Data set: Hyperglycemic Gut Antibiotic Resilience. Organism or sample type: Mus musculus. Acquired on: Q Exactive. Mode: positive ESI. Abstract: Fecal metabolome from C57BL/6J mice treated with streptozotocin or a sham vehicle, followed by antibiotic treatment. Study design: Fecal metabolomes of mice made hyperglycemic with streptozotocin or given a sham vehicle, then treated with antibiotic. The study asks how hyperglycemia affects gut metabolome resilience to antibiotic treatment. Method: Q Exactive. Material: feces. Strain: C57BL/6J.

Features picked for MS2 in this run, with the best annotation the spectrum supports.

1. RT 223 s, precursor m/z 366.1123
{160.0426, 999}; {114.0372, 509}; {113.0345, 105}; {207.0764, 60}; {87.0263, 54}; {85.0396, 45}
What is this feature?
Ion C16H20N3O5S+, likely [M+H]+ of C16H19N3O5S; structure open. Likely class: Peptidomimetics. Confidence 0.99.
Assigned peaks: 207.0764 C10H11N2O3+ loss of C6H9NO2S | 160.0426 C6H10NO2S+ | 114.0372 C5H8NS+ | 113.0345 C4H5N2O2+ | 87.0263 C4H7S+ | 85.0396 C3H5N2O+
Chance of each structure for C16H19N3O5S [M+H]+: amoxicillin diketopiperazine, CC1(C)SC(C2NC(=O)C(c3ccc(O)cc3)NC2=O)NC1C(=O)O: 18% | other: 82%

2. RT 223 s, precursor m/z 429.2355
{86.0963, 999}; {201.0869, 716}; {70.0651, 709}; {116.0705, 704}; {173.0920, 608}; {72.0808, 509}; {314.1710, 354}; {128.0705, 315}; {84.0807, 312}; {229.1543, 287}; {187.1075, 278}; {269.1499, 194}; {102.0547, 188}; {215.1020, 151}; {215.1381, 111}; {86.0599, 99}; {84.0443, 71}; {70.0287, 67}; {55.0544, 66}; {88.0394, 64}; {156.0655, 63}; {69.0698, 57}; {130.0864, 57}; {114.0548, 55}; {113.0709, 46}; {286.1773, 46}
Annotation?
Ion C19H33N4O7+, likely [M+H]+ of C19H32N4O7; structure open. Confidence 0.92.
Assigned peaks: 314.1710 C14H24N3O5+ loss of C5H9NO2 | 269.1499 C13H21N2O4+ loss of C6H12N2O3 | 229.1543 C11H21N2O3+ | 215.1381 C10H19N2O3+ | 215.1020 C9H15N2O4+ | 201.0869 C8H13N2O4+ | 187.1075 C8H15N2O3+ | 173.0920 C7H13N2O3+ | 156.0655 C7H10NO3+ | 130.0864 C6H12NO2+ | 128.0705 C6H10NO2+ | 116.0705 C5H10NO2+ | 114.0548 C5H8NO2+ | 113.0709 C5H9N2O+ | 102.0547 C4H8NO2+ | 88.0394 C3H6NO2+ | 86.0963 C5H12N+ | 86.0599 C4H8NO+ | 84.0807 C5H10N+ | 84.0443 C4H6NO+ | 72.0808 C4H10N+ | 70.0651 C4H8N+ | 70.0287 C3H4NO+ | 69.0698 C5H9+ | 55.0544 C4H7+

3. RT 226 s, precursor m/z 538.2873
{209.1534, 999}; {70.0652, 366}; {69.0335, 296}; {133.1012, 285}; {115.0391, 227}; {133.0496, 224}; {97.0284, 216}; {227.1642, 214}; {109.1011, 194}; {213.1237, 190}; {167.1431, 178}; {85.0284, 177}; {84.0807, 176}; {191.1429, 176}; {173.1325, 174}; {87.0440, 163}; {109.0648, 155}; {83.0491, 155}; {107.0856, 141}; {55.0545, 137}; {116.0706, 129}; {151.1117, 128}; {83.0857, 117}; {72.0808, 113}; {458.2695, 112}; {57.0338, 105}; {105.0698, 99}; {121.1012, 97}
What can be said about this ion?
The ion is C24H44NO12+. Confidence 0.92.
Assigned peaks: 227.1642 C13H23O3+ | 209.1534 C13H21O2+ | 191.1429 C13H19O+ | 173.1325 C13H17+ | 167.1431 C11H19O+ | 151.1117 C10H15O+ | 133.1012 C10H13+ | 133.0496 C5H9O4+ | 121.1012 C9H13+ | 115.0391 C5H7O3+ | 109.1011 C8H13+ | 109.0648 C7H9O+ | 107.0856 C8H11+ | 105.0698 C8H9+ | 97.0284 C5H5O2+ | 87.0440 C4H7O2+ | 85.0284 C4H5O2+ | 83.0857 C6H11+ | 83.0491 C5H7O+ | 69.0335 C4H5O+ | 57.0338 C3H5O+ | 55.0545 C4H7+

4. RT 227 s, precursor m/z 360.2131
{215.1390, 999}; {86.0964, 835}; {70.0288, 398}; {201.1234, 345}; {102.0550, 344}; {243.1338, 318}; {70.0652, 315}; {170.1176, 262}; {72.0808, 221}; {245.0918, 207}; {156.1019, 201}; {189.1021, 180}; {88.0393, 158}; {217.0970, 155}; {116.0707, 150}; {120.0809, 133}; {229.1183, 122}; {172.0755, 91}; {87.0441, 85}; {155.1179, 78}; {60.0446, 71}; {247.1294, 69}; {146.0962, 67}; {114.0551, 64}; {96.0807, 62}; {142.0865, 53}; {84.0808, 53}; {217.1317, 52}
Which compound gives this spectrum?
Ion C16H30N3O6+, likely [M+H]+ of C16H29N3O6; structure open. Confidence 1.00.
Assigned peaks: 247.1294 C10H19N2O5+ loss of C6H11NO | 243.1338 C11H19N2O4+ loss of C5H11NO2 | 229.1183 C10H17N2O4+ loss of C6H13NO2 | 215.1390 C10H19N2O3+ loss of C6H11NO3 | 201.1234 C9H17N2O3+ loss of C7H13NO3 | 189.1021 C11H13N2O+ loss of C5H17NO5 | 172.0755 C11H10NO+ loss of C5H20N2O5 | 170.1176 C9H16NO2+ loss of C7H14N2O4 | 156.1019 C8H14NO2+ | 155.1179 C8H15N2O+ | 146.0962 C10H12N+ | 142.0865 C7H12NO2+ | 120.0809 C8H10N+ | 116.0707 C5H10NO2+ | 114.0551 C5H8NO2+ | 102.0550 C4H8NO2+ | 96.0807 C6H10N+ | 88.0393 C3H6NO2+ | 87.0441 C4H7O2+ | 86.0964 C5H12N+ | 84.0808 C5H10N+ | 72.0808 C4H10N+ | 70.0652 C4H8N+ | 70.0288 C3H4NO+ | 60.0446 C2H6NO+

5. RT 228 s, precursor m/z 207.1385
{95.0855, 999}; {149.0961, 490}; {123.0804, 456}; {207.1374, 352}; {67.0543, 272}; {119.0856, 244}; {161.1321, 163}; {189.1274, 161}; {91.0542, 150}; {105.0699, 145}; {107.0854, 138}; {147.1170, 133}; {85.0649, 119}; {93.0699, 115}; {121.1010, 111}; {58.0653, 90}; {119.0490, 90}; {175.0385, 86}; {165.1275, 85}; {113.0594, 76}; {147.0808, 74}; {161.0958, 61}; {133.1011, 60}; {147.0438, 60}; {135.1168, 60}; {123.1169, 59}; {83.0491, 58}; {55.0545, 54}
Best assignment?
The ion is C13H19O2+. Confidence 1.00.
Assigned peaks: 207.1374 precursor | 189.1274 C13H17O+ loss of H2O | 165.1275 C11H17O+ loss of C2H2O | 161.1321 C12H17+ loss of CH2O2 | 161.0958 C11H13O+ loss of C2H6O | 149.0961 C10H13O+ loss of C3H6O | 147.1170 C11H15+ loss of C2H4O2 | 147.0808 C10H11O+ loss of C3H8O | 135.1168 C10H15+ loss of C3H4O2 | 133.1011 C10H13+ loss of C3H6O2 | 123.1169 C9H15+ loss of C4H4O2 | 123.0804 C8H11O+ loss of C5H8O | 121.1010 C9H13+ loss of C4H6O2 | 119.0856 C9H11+ loss of C4H8O2 | 119.0490 C8H7O+ loss of C5H12O | 113.0594 C6H9O2+ loss of C7H10 | 107.0854 C8H11+ loss of C5H8O2 | 105.0699 C8H9+ loss of C5H10O2 | 95.0855 C7H11+ loss of C6H8O2 | 93.0699 C7H9+ loss of C6H10O2 | 91.0542 C7H7+ loss of C6H12O2 | 85.0649 C5H9O+ loss of C8H10O | 83.0491 C5H7O+ loss of C8H12O | 67.0543 C5H7+ loss of C8H12O2 | 55.0545 C4H7+ loss of C9H12O2
Chance of each structure for C13H18O2 [M+H]+: 4-Oxo-b-ionone, CC(=O)C=CC1=C(C)C(=O)CCC1(C)C: 8% | 3,5,5-trimethyl-4-[(E)-3-oxobut-1-enyl]cyclohex-2-en-1-one, CC(=O)C=CC1C(C)=CC(=O)CC1(C)C: 5% | other: 87%

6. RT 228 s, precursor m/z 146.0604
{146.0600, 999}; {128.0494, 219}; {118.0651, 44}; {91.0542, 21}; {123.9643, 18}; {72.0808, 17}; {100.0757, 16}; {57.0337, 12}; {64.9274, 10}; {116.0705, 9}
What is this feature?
The ion is C9H8NO+. Confidence 1.00.
Assigned peaks: 146.0600 precursor | 128.0494 C9H6N+ loss of H2O | 118.0651 C8H8N+ loss of CO | 91.0542 C7H7+ loss of C2HNO | 57.0337 C3H5O+ loss of C6H3N

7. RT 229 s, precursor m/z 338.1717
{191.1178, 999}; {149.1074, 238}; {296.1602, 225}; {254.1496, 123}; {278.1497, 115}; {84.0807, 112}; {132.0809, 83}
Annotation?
The ion is C16H24N3O5+. Likely class: Carboxylic acids and derivatives. Confidence 0.94.
Assigned peaks: 296.1602 C14H22N3O4+ loss of C2H2O | 278.1497 C14H20N3O3+ loss of C2H4O2 | 254.1496 C12H20N3O3+ loss of C4H4O2 | 191.1178 C11H15N2O+ loss of C5H9NO4 | 149.1074 C9H13N2+ loss of C7H11NO5 | 132.0809 C9H10N+ | 84.0807 C5H10N+

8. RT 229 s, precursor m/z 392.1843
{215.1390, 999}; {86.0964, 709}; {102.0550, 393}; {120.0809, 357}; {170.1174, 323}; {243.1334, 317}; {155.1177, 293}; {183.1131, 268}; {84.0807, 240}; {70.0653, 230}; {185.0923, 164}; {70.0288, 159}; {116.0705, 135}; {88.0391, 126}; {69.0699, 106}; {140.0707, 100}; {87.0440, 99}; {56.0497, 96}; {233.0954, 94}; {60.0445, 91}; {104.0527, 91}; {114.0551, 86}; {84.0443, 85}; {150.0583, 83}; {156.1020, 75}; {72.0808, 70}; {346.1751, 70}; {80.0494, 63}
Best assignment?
Ion C16H30N3O6S+, likely [M+H]+ of C16H29N3O6S; structure open. Likely class: Polypeptides. Confidence 0.93.
Assigned peaks: 243.1334 C11H19N2O4+ loss of C5H11NO2S | 233.0954 C9H17N2O3S+ loss of C7H13NO3 | 215.1390 C10H19N2O3+ loss of C6H11NO3S | 185.0923 C8H13N2O3+ | 183.1131 C9H15N2O2+ | 170.1174 C9H16NO2+ | 156.1020 C8H14NO2+ | 155.1177 C8H15N2O+ | 150.0583 C5H12NO2S+ | 140.0707 C7H10NO2+ | 120.0809 C8H10N+ | 116.0705 C5H10NO2+ | 114.0551 C5H8NO2+ | 104.0527 C4H10NS+ | 102.0550 C4H8NO2+ | 88.0391 C3H6NO2+ | 87.0440 C4H7O2+ | 86.0964 C5H12N+ | 84.0807 C5H10N+ | 84.0443 C4H6NO+ | 80.0494 C5H6N+ | 72.0808 C4H10N+ | 70.0653 C4H8N+ | 70.0288 C3H4NO+ | 69.0699 C5H9+ | 60.0445 C2H6NO+ | 56.0497 C3H6N+

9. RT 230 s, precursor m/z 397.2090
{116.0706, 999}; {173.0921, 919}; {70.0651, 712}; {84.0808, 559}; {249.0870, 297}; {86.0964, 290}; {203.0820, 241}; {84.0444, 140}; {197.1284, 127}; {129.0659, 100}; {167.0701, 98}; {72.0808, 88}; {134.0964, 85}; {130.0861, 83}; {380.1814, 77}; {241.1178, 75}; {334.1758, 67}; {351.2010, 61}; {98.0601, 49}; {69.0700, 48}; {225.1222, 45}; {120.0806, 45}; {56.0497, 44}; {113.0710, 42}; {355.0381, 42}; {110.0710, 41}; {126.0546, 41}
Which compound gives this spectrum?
Ion C18H29N4O6+, likely [M+H]+ of C18H28N4O6; structure open. Likely class: Polypeptides. Confidence 0.97.
Assigned peaks: 380.1814 C18H26N3O6+ loss of NH3 | 351.2010 C17H27N4O4+ loss of CH2O2 | 334.1758 C17H24N3O4+ loss of CH5NO2 | 249.0870 C12H13N2O4+ loss of C6H16N2O2 | 241.1178 C11H17N2O4+ loss of C7H12N2O2 | 225.1222 C11H17N2O3+ loss of C7H12N2O3 | 203.0820 C11H11N2O2+ loss of C7H18N2O4 | 197.1284 C10H17N2O2+ | 173.0921 C7H13N2O3+ | 167.0701 C9H11O3+ | 134.0964 C9H12N+ | 130.0861 C6H12NO2+ | 129.0659 C5H9N2O2+ | 126.0546 C6H8NO2+ | 120.0806 C8H10N+ | 116.0706 C5H10NO2+ | 113.0710 C5H9N2O+ | 110.0710 C5H8N3+ | 98.0601 C5H8NO+ | 86.0964 C5H12N+ | 84.0808 C5H10N+ | 84.0444 C4H6NO+ | 72.0808 C4H10N+ | 70.0651 C4H8N+ | 69.0700 C5H9+ | 56.0497 C3H6N+
Chance of each structure for C18H28N4O6 [M+H]+: CCC(C)C(NC(=O)C1CCC(=O)N1)C(=O)NCC(=O)N1CCCC1C(=O)O (in silico): 19% | CC(C)CC(NC(=O)C1CCC(=O)N1)C(=O)NCC(=O)N1CCCC1C(=O)O: 5% | other: 76%

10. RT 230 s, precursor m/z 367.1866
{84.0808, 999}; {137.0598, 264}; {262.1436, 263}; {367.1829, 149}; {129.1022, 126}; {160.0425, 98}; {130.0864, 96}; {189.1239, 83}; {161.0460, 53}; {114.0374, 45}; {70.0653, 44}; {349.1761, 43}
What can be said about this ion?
Ion C18H27N2O6+, likely [M+H]+ of C18H26N2O6; structure open. Confidence 0.99.
Assigned peaks: 367.1829 precursor | 349.1761 C18H25N2O5+ loss of H2O | 262.1436 C15H20NO3+ loss of C3H7NO3 | 189.1239 C8H17N2O3+ loss of C10H10O3 | 137.0598 C8H9O2+ | 130.0864 C6H12NO2+ | 129.1022 C6H13N2O+ | 84.0808 C5H10N+ | 70.0653 C4H8N+
Chance of each structure for C18H26N2O6 [M+H]+: COc1cc(CCC(=O)NCCCCC(NC(C)=O)C(=O)O)ccc1O (in silico): 23% | COc1cc(CCC(=O)NCCCCC(N)C(=O)O)ccc1OC(C)=O: 3% | other: 74%

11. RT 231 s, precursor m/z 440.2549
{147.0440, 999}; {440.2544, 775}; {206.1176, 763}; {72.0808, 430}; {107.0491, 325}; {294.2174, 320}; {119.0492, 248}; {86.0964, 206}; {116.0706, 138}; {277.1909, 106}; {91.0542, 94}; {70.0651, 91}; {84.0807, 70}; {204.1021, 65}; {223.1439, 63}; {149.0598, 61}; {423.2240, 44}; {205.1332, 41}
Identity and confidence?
Ion C25H34N3O4+, likely [M+H]+ of C25H33N3O4; structure open. Confidence 0.94.
Assigned peaks: 440.2544 precursor | 294.2174 C16H28N3O2+ loss of C9H6O2 | 277.1909 C16H25N2O2+ loss of C9H9NO2 | 223.1439 C12H19N2O2+ | 206.1176 C12H16NO2+ | 205.1332 C12H17N2O+ | 204.1021 C12H14NO2+ | 149.0598 C9H9O2+ | 147.0440 C9H7O2+ | 119.0492 C8H7O+ | 116.0706 C5H10NO2+ | 107.0491 C7H7O+ | 91.0542 C7H7+ | 86.0964 C5H12N+ | 84.0807 C5H10N+ | 72.0808 C4H10N+ | 70.0651 C4H8N+
Chance of each structure for C25H33N3O4 [M+H]+: O=C(C=Cc1ccc(O)cc1)NCCCCNCCCNC(=O)CCc1ccc(O)cc1 (in silico): 6% | NCCCCN(CCCNC(=O)CCc1ccc(O)cc1)C(=O)C=Cc1ccc(O)cc1 (in silico): 4% | other: 90%

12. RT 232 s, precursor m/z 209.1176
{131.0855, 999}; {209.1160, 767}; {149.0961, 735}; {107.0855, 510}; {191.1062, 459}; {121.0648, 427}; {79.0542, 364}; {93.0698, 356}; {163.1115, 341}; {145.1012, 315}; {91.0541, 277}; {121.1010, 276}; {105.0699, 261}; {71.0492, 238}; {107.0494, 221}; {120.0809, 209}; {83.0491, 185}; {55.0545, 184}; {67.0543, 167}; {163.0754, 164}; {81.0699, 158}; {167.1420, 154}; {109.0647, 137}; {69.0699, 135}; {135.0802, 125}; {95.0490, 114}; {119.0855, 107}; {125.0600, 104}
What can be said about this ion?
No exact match. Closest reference: Dihydrojasmonic Acid, CCCCCC1C(=O)CCC1CC(=O)O ([M+H-H2O]+ 195.1380), shifted by +13.9793 (+O -H2). Ion formula C12H17O3+. The scaffold is a hypothesis.
Assigned peaks: 209.1160 precursor | 191.1062 C12H15O2+ loss of H2O | 163.1115 C11H15O+ loss of CH2O2 | 149.0961 C10H13O+ loss of C2H4O2 | 135.0802 C9H11O+ loss of C3H6O2 | 131.0855 C10H11+ loss of C2H6O3 | 125.0600 C7H9O2+ loss of C5H8O | 121.1010 C9H13+ loss of C3H4O3 | 121.0648 C8H9O+ loss of C4H8O2 | 119.0855 C9H11+ loss of C3H6O3 | 109.0647 C7H9O+ loss of C5H8O2 | 107.0855 C8H11+ loss of C4H6O3 | 107.0494 C7H7O+ loss of C5H10O2 | 105.0699 C8H9+ loss of C4H8O3 | 95.0490 C6H7O+ loss of C6H10O2 | 93.0698 C7H9+ loss of C5H8O3 | 91.0541 C7H7+ loss of C5H10O3 | 83.0491 C5H7O+ loss of C7H10O2 | 81.0699 C6H9+ loss of C6H8O3 | 79.0542 C6H7+ loss of C6H10O3 | 71.0492 C4H7O+ loss of C8H10O2 | 69.0699 C5H9+ loss of C7H8O3 | 67.0543 C5H7+ loss of C7H10O3 | 55.0545 C4H7+ loss of C8H10O3

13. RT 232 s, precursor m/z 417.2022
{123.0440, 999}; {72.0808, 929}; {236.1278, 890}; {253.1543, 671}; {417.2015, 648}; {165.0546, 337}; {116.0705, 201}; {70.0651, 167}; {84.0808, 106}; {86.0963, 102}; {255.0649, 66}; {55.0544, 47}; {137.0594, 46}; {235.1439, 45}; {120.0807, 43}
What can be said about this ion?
Ion C22H29N2O6+, likely [M+H]+ of C22H28N2O6; structure open. Likely class: Phenols. Confidence 0.99.
Assigned peaks: 417.2015 precursor | 255.0649 C15H11O4+ loss of C7H18N2O2 | 253.1543 C13H21N2O3+ loss of C9H8O3 | 236.1278 C13H18NO3+ loss of C9H11NO3 | 235.1439 C13H19N2O2+ loss of C9H10O4 | 165.0546 C9H9O3+ | 137.0594 C8H9O2+ | 123.0440 C7H7O2+ | 120.0807 C8H10N+ | 116.0705 C5H10NO2+ | 86.0963 C5H12N+ | 84.0808 C5H10N+ | 72.0808 C4H10N+ | 70.0651 C4H8N+ | 55.0544 C4H7+
Chance of each structure for C22H28N2O6 [M+H]+: O=C(CCc1ccc(O)c(O)c1)NCCCCNC(=O)CCc1ccc(O)c(O)c1 (in silico): 20% | O=C(CCc1ccc(O)cc1O)NCCCCNC(=O)CCc1ccc(O)cc1O: 4% | other: 76%

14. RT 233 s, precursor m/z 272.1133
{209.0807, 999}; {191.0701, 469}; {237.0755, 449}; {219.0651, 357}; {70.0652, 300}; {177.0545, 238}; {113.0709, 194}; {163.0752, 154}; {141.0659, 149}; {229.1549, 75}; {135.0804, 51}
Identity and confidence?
The ion is C12H18NO6+. Confidence 0.98.
Assigned peaks: 237.0755 C12H13O5+ loss of H2O + NH3 | 219.0651 C12H11O4+ loss of 2 H2O + NH3 | 209.0807 C11H13O4+ loss of CH5NO2 | 191.0701 C11H11O3+ loss of CH7NO3 | 177.0545 C10H9O3+ loss of C2H9NO3 | 163.0752 C10H11O2+ loss of C2H7NO4 | 135.0804 C9H11O+ loss of C3H7NO5

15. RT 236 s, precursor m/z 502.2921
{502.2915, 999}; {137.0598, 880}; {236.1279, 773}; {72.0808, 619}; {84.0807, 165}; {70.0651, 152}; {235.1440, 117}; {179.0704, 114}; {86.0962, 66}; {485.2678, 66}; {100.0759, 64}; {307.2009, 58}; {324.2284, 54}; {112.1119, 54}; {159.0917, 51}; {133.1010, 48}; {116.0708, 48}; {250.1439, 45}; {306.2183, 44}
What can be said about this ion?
Ion C27H40N3O6+, likely [M+H]+ of C27H39N3O6; structure open. Likely class: Phenols. Confidence 0.96.
Assigned peaks: 502.2915 precursor | 324.2284 C17H30N3O3+ loss of C10H10O3 | 307.2009 C17H27N2O3+ loss of C10H13NO3 | 306.2183 C17H28N3O2+ loss of C10H12O4 | 250.1439 C14H20NO3+ | 236.1279 C13H18NO3+ | 235.1440 C13H19N2O2+ | 179.0704 C10H11O3+ | 159.0917 C10H11N2+ | 137.0598 C8H9O2+ | 133.1010 C10H13+ | 116.0708 C5H10NO2+ | 112.1119 C7H14N+ | 100.0759 C5H10NO+ | 86.0962 C5H12N+ | 84.0807 C5H10N+ | 72.0808 C4H10N+ | 70.0651 C4H8N+
Chance of each structure for C27H39N3O6 [M+H]+: COc1cc(CCC(=O)NCCCCNCCCNC(=O)CCc2ccc(O)c(OC)c2)ccc1O (in silico): 16% | COc1ccc(CCC(=O)NCCCCNCCCNC(=O)CCc2ccc(OC)c(O)c2)cc1O (in silico): 3% | other: 81%

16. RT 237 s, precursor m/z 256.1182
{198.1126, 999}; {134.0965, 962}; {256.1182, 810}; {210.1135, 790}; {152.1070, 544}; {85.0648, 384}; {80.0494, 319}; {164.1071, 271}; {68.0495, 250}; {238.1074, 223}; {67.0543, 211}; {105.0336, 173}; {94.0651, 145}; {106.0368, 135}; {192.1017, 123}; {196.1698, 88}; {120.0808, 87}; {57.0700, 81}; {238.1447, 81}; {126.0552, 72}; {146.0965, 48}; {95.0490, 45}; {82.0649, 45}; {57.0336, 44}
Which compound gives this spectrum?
Ion C12H18NO5+, likely [M+H]+ of C12H17NO5; structure open. Confidence 0.95.
Assigned peaks: 256.1182 precursor | 238.1074 C12H16NO4+ loss of H2O | 210.1135 C11H16NO3+ loss of CH2O2 | 198.1126 C10H16NO3+ loss of C2H2O2 | 192.1017 C11H14NO2+ loss of CH2O2 + H2O | 164.1071 C10H14NO+ loss of C2H4O4 | 152.1070 C9H14NO+ loss of C3H4O4 | 146.0965 C10H12N+ loss of C2H6O5 | 134.0965 C9H12N+ loss of C3H6O5 | 126.0552 C6H8NO2+ loss of C6H10O3 | 120.0808 C8H10N+ loss of C4H8O5 | 105.0336 C7H5O+ loss of C5H13NO4 | 95.0490 C6H7O+ loss of C6H11NO4 | 94.0651 C6H8N+ loss of C6H10O5 | 85.0648 C5H9O+ loss of C7H9NO4 | 82.0649 C5H8N+ loss of C7H10O5 | 80.0494 C5H6N+ loss of C7H12O5 | 68.0495 C4H6N+ loss of C8H12O5 | 67.0543 C5H7+ loss of C7H11NO5 | 57.0700 C4H9+ loss of C8H9NO5 | 57.0336 C3H5O+ loss of C9H13NO4

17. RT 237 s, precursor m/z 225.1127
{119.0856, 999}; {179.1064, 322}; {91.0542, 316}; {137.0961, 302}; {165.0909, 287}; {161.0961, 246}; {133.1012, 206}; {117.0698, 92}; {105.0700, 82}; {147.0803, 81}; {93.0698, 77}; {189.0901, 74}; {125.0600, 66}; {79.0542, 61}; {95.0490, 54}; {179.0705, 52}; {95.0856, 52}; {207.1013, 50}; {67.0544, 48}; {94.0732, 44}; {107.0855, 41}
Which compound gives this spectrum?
The ion is C12H17O4+. Confidence 1.00.
Assigned peaks: 207.1013 C12H15O3+ loss of H2O | 189.0901 C12H13O2+ loss of 2 H2O | 179.1064 C11H15O2+ loss of CH2O2 | 179.0705 C10H11O3+ loss of C2H6O | 165.0909 C10H13O2+ loss of C2H4O2 | 161.0961 C11H13O+ loss of CH2O2 + H2O | 147.0803 C10H11O+ loss of C2H6O3 | 137.0961 C9H13O+ loss of C3H4O3 | 133.1012 C10H13+ loss of C2H4O4 | 125.0600 C7H9O2+ loss of C5H8O2 | 119.0856 C9H11+ loss of C3H6O4 | 117.0698 C9H9+ loss of C3H8O4 | 107.0855 C8H11+ loss of C4H6O4 | 105.0700 C8H9+ loss of C4H8O4 | 95.0856 C7H11+ loss of C5H6O4 | 95.0490 C6H7O+ loss of C6H10O3 | 93.0698 C7H9+ loss of C5H8O4 | 91.0542 C7H7+ loss of C5H10O4 | 79.0542 C6H7+ loss of C6H10O4 | 67.0544 C5H7+ loss of C7H10O4

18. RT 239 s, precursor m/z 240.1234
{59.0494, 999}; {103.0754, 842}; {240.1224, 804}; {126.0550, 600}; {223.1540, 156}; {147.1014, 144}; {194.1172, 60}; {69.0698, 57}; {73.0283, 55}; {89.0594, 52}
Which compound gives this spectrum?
Ion formula probably C12H18NO4+. Confidence 0.51.
Assigned peaks: 240.1224 precursor | 194.1172 C11H16NO2+ loss of CH2O2 | 147.1014 C7H15O3+ loss of C5H3NO | 126.0550 C6H8NO2+ loss of C6H10O2 | 103.0754 C5H11O2+ loss of C7H7NO2 | 89.0594 C4H9O2+ loss of C8H9NO2 | 73.0283 C3H5O2+ loss of C9H13NO2 | 69.0698 C5H9+ loss of C7H9NO4 | 59.0494 C3H7O+ loss of C9H11NO3

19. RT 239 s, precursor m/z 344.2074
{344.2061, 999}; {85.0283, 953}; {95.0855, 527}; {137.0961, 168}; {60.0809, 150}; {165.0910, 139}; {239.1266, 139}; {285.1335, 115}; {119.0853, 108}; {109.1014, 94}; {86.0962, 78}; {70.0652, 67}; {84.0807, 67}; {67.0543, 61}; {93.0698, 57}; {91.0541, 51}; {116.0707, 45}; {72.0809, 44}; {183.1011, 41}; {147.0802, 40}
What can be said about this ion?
Level 3: CAR 10:2;O2 | C17H29NO6 | [M+H]+. The places of the oxygens and of any double bond are not determined.
Assigned peaks: 344.2061 precursor | 285.1335 C14H21O6+ loss of C3H9N | 239.1266 C13H19O4+ loss of C4H11NO2 | 183.1011 C10H15O3+ loss of C7H15NO3 | 165.0910 C10H13O2+ loss of C7H17NO4 | 147.0802 C10H11O+ loss of C7H19NO5 | 137.0961 C9H13O+ | 119.0853 C9H11+ | 116.0707 C5H10NO2+ | 109.1014 C8H13+ | 95.0855 C7H11+ | 93.0698 C7H9+ | 91.0541 C7H7+ | 86.0962 C5H12N+ | 85.0283 C4H5O2+ | 84.0807 C5H10N+ | 72.0809 C4H10N+ | 70.0652 C4H8N+ | 67.0543 C5H7+ | 60.0809 C3H10N+

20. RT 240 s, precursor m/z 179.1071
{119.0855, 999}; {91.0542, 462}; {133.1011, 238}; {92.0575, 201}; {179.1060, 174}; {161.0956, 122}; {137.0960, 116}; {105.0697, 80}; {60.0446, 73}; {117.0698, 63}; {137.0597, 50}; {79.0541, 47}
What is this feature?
The ion is C11H15O2+. Confidence 1.00.
Assigned peaks: 179.1060 precursor | 161.0956 C11H13O+ loss of H2O | 137.0960 C9H13O+ loss of C2H2O | 137.0597 C8H9O2+ loss of C3H6 | 133.1011 C10H13+ loss of CH2O2 | 119.0855 C9H11+ loss of C2H4O2 | 117.0698 C9H9+ loss of C2H6O2 | 105.0697 C8H9+ loss of C3H6O2 | 91.0542 C7H7+ loss of C4H8O2 | 79.0541 C6H7+ loss of C5H8O2

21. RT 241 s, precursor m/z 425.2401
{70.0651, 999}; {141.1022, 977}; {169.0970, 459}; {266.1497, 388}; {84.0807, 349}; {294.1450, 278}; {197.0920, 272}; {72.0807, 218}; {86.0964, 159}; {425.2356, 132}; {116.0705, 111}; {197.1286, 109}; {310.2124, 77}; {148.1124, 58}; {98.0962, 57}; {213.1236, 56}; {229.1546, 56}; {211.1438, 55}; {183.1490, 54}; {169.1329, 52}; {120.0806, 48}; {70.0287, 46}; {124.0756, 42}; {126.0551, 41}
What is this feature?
Ion C20H33N4O6+, likely [M+H]+ of C20H32N4O6; structure open. Confidence 0.92.
Assigned peaks: 425.2356 precursor | 310.2124 C16H28N3O3+ loss of C4H5NO3 | 294.1450 C14H20N3O4+ loss of C6H13NO2 | 266.1497 C13H20N3O3+ loss of C7H13NO3 | 229.1546 C11H21N2O3+ loss of C9H12N2O3 | 213.1236 C10H17N2O3+ | 211.1438 C11H19N2O2+ | 197.1286 C10H17N2O2+ | 197.0920 C9H13N2O3+ | 183.1490 C10H19N2O+ | 169.1329 C9H17N2O+ | 169.0970 C8H13N2O2+ | 148.1124 C10H14N+ | 141.1022 C7H13N2O+ | 126.0551 C6H8NO2+ | 124.0756 C7H10NO+ | 120.0806 C8H10N+ | 116.0705 C5H10NO2+ | 98.0962 C6H12N+ | 86.0964 C5H12N+ | 84.0807 C5H10N+ | 72.0807 C4H10N+ | 70.0651 C4H8N+ | 70.0287 C3H4NO+

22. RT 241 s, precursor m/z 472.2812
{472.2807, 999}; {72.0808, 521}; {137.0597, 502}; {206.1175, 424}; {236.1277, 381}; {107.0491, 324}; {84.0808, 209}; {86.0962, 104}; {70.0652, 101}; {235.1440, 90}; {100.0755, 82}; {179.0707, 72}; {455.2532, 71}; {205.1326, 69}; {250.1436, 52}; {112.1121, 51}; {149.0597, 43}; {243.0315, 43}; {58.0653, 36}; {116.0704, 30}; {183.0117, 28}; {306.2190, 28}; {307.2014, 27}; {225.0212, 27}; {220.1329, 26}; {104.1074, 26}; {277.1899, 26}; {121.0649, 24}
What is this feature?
Ion C26H38N3O5+, likely [M+H]+ of C26H37N3O5; structure open. Likely class: Phenols. Confidence 0.91.
Assigned peaks: 472.2807 precursor | 455.2532 C26H35N2O5+ loss of NH3 | 307.2014 C17H27N2O3+ loss of C9H11NO2 | 277.1899 C16H25N2O2+ loss of C10H13NO3 | 250.1436 C14H20NO3+ | 236.1277 C13H18NO3+ | 235.1440 C13H19N2O2+ | 220.1329 C13H18NO2+ | 206.1175 C12H16NO2+ | 205.1326 C12H17N2O+ | 179.0707 C10H11O3+ | 149.0597 C9H9O2+ | 137.0597 C8H9O2+ | 121.0649 C8H9O+ | 116.0704 C5H10NO2+ | 112.1121 C7H14N+ | 107.0491 C7H7O+ | 104.1074 C5H14NO+ | 100.0755 C5H10NO+ | 86.0962 C5H12N+ | 84.0808 C5H10N+ | 72.0808 C4H10N+ | 70.0652 C4H8N+ | 58.0653 C3H8N+
Chance of each structure for C26H37N3O5 [M+H]+: COc1cc(CCC(=O)NCCCN(CCCCN)C(=O)CCc2ccc(O)cc2)ccc1O (in silico): 12% | COc1cc(CCC(=O)N(CCCCN)CCCNC(=O)CCc2ccc(O)cc2)ccc1O (in silico): 5% | other: 83%
